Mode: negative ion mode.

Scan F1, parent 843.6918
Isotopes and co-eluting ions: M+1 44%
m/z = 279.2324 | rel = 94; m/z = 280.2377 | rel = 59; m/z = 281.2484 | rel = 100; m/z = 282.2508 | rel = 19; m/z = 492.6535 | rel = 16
No confident match or formula. Eluted at 936 s. Collision energy 30.

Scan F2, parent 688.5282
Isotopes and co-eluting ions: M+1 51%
m/z = 241.2175 | rel = 100 | assignment = C15H29O2-; m/z = 242.2207 | rel = 6; m/z = 446.3043 | rel = 4 | assignment = C23H45NO5P-; m/z = 464.3149 | rel = 9 | assignment = C23H47NO6P-; m/z = 688.5297 | rel = 11 | assignment = C38H75NO7P- precursor
Composition C38H75NO7P-; not identified further. Class: Glycerophospholipids. Estimated probability 0.99. Eluted at 938 s. Collision energy 30.

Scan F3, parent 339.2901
m/z = 57.0344 | rel = 10 | assignment = C3H5O-; m/z = 59.0135 | rel = 11 | assignment = C2H3O2-; m/z = 156.8104 | rel = 8; m/z = 339.2900 | rel = 100 | assignment = C21H39O3- precursor
Composition C21H39O3-; not identified further. Estimated probability 0.99. Eluted at 938 s. Collision energy 30.

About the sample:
Sample origin: Caenorhabditis elegans
Mass spectrometer: Thermo Orbitrap ID-X Tribrid
Medium: NGM plates with OP50, 51 mM NaCl
Method: negative mode lipidomics, C18
Time: day 1 adult
Genotype: wild type
Material: whole worms (day 1 adults)
Run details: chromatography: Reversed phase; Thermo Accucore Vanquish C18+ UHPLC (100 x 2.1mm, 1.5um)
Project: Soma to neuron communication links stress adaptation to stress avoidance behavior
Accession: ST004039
